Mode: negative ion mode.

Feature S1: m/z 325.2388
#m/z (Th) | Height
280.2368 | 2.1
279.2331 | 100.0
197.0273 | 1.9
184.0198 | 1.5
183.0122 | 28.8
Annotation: The ion is C19H33O4-. Class: Fatty Acyls. Energy setting: 27.5.

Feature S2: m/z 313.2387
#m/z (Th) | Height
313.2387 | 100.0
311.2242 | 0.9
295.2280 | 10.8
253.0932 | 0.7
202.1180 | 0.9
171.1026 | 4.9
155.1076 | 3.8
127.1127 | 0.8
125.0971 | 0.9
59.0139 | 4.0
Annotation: Fragment formulas: 295.2280 C18H31O3-, 171.1026 C9H15O3-, 59.0139 C2H3O2-. C18H33O4-; most likely C18H34O4 as [M-H]-. No structure assigned. Class: Fatty Acyls. Energy setting: 27.5.

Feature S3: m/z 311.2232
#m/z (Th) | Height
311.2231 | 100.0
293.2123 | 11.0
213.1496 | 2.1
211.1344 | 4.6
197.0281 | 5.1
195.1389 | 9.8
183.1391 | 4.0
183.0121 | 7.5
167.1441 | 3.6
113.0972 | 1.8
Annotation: Main product ions: 293.2123 C18H29O3-, 211.1344 C12H19O3-, 195.1389 C12H19O2-, 183.1391 C11H19O2-. The ion is C18H31O4-. Class: Fatty Acyls. Energy setting: 27.5.

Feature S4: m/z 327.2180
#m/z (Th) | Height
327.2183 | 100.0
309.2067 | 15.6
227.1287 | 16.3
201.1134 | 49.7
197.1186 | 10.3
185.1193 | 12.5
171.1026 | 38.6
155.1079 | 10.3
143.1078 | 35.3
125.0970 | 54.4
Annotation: Peaks explained: 201.1134 C10H17O4-, 171.1026 C9H15O3-, 125.0970 C8H13O-. C18H31O5-; most likely C18H32O5 as [M-H]-. No structure assigned. Energy setting: 27.5.

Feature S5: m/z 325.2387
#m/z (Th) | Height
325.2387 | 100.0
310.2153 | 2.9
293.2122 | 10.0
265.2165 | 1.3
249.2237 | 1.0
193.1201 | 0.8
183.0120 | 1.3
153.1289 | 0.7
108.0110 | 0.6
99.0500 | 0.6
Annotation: Fragment formulas: 293.2122 C18H29O3-, 265.2165 C17H29O2-, 153.1289 C10H17O-. The ion is C19H33O4-. Energy setting: 27.5.

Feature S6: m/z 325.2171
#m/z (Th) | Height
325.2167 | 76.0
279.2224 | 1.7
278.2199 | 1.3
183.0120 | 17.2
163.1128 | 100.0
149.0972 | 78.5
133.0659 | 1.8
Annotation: Fragments: 163.1128 C11H15O-, 149.0972 C10H13O-. C22H29O2-; most likely C22H30O2 as [M-H]-. No structure assigned. Energy setting: 27.5.
Ranked candidates for C22H30O2 [M-H]-: Cc1cc(Cc2cc(C)cc(C(C)(C)C)c2O)c(O)c(C(C)C)c1 0.19; Cc1cc(Cc2cccc(C(C)(C)C)c2O)c(O)c(C(C)(C)C)c1 0.05; Cc1cc(Cc2cc(C(C)(C)C)ccc2O)c(O)c(C(C)(C)C)c1 0.04; Cc1cc(O)c(C(C)C)cc1Cc1cc(C(C)(C)C)c(O)cc1C 0.03; Cc1cc(C(C)(C)C)cc(Cc2cc(C(C)(C)C)ccc2O)c1O (in silico) 0.03; not listed 0.66

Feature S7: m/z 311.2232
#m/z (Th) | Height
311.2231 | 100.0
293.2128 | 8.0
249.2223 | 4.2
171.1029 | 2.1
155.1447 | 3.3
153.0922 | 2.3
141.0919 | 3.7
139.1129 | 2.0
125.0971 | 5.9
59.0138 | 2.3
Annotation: Main product ions: 293.2128 C18H29O3-, 249.2223 C17H29O-, 155.1447 C10H19O-, 141.0919 C8H13O2-, 125.0971 C8H13O-, 59.0138 C2H3O2-. The ion is C18H31O4-. Class: Fatty Acyls. Energy setting: 27.5.

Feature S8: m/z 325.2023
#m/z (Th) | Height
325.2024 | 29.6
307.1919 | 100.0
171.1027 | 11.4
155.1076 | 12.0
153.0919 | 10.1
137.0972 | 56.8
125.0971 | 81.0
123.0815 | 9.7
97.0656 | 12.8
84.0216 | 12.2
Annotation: Main product ions: 307.1919 C18H27O4-, 137.0972 C9H13O-, 125.0971 C8H13O-, 97.0656 C6H9O-. The ion is C18H29O5-. Class: Fatty Acyls. Energy setting: 27.5.

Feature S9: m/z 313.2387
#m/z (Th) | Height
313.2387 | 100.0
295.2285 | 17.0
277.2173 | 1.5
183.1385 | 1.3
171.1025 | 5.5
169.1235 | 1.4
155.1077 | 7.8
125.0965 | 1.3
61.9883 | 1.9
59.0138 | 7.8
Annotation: Fragments: 295.2285 C18H31O3-, 59.0138 C2H3O2-. The ion is C18H33O4-. Class: Fatty Acyls. Energy setting: 27.5.

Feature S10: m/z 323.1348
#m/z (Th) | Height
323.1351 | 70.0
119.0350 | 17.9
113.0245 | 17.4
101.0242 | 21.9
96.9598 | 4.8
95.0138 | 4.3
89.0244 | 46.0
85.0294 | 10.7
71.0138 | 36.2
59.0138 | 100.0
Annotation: Fragments: 119.0350 C4H7O4-, 113.0245 C5H5O3-, 101.0242 C4H5O3-, 89.0244 C3H5O3-, 71.0138 C3H3O2-, 59.0138 C2H3O2-. C13H23O9-; most likely C13H24O9 as [M-H]-. No structure assigned. Energy setting: 27.5.

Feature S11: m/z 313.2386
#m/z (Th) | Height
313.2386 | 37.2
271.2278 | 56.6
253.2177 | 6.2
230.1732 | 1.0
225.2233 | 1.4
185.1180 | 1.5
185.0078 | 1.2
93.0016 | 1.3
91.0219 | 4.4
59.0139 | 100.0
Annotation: Fragment formulas: 271.2278 C16H31O3-, 253.2177 C16H29O2-, 59.0139 C2H3O2-. C18H33O4-; most likely C18H34O4 as [M-H]-. No structure assigned. Class: Fatty Acyls. Energy setting: 27.5.
Ranked candidates for C18H34O4 [M-H]-: 11-acetyloxyhexadecanoic acid, CCCCCC(CCCCCCCCCC(=O)O)OC(C)=O 0.10; 8-acetyloxyhexadecanoic acid, CCCCCCCCC(CCCCCCC(=O)O)OC(C)=O 0.10; 7-acetyloxyhexadecanoic acid, CCCCCCCCCC(CCCCCC(=O)O)OC(C)=O 0.08; 9-acetyloxyhexadecanoic acid, CCCCCCCC(CCCCCCCC(=O)O)OC(C)=O 0.07; not listed 0.65

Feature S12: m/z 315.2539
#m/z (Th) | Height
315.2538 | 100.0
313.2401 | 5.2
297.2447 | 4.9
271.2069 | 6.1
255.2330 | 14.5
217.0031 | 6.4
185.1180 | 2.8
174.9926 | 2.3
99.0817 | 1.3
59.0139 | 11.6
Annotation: Main product ions: 255.2330 C16H31O2-, 185.1180 C10H17O3-, 99.0817 C6H11O-, 59.0139 C2H3O2-. The ion is C18H35O4-. Energy setting: 27.5.

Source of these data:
Source given for the study: Zea mays
MS platform: Q Exactive
Study: Reference metabolome of Zea mays, several tissues, redundant spectra removed
